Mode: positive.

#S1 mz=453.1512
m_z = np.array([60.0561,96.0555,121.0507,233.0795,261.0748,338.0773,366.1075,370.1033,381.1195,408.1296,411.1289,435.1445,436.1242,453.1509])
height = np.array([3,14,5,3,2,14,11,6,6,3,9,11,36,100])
Formula C21H20N6O6 ([M+H]+), rings plus double bonds: 15. No structure assigned. Eluted at 121 s.

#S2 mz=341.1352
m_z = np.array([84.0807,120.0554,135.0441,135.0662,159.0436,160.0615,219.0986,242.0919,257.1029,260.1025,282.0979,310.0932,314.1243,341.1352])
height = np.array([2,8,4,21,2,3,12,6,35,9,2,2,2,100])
Ion C16H17N6O3+, likely [M+H]+ of C16H16N6O3; structure open. Class: Carboxylic acids and derivatives. (p = 0.96). Eluted at 122 s.
Possible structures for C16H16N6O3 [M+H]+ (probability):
- 45% clathridimine, CN1C(=N)NC(=Nc2nc(Cc3ccc4c(c3)OCO4)cn2C)C1=O
- 55% not listed

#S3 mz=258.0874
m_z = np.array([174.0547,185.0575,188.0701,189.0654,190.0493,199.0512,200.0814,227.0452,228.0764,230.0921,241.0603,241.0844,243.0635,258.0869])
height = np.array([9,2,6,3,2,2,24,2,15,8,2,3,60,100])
Ion C13H12N3O3+, likely [M+H]+ of C13H11N3O3; structure open. (p = 0.88). Eluted at 123 s.

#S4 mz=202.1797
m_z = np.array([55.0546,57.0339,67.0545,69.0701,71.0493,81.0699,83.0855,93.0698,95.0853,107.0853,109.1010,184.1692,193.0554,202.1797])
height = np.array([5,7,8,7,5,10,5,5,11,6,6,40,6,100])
Ion C11H24NO2+, likely [M+H]+ of C11H23NO2; structure open. (p = 0.74). Eluted at 125 s.

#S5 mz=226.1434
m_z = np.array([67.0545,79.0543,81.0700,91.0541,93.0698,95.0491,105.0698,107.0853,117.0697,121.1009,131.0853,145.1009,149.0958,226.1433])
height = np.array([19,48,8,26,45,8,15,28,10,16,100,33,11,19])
Composition C12H20NO3+; not identified further. (p = 0.99). Eluted at 126 s.

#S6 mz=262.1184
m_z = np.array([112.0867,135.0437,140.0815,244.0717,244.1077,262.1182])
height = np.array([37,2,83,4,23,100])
Fragment formulas: 244.1077 C13H14N3O2+, 140.0815 C6H10N3O+, 112.0867 C5H10N3+. Composition C13H16N3O3+; not identified further. (p = 0.95). Eluted at 126 s.

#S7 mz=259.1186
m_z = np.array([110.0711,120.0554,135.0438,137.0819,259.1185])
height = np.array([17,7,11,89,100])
Level 4: C13H15N4O2+. Eluted at 127 s.

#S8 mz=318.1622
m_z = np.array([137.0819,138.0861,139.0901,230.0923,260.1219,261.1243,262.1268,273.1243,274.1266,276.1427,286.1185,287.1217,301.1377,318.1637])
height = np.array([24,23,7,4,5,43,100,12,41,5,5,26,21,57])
Unknown. Eluted at 129 s.

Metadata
Source given for the study: environmental samples
MS platform: Q Exactive
Study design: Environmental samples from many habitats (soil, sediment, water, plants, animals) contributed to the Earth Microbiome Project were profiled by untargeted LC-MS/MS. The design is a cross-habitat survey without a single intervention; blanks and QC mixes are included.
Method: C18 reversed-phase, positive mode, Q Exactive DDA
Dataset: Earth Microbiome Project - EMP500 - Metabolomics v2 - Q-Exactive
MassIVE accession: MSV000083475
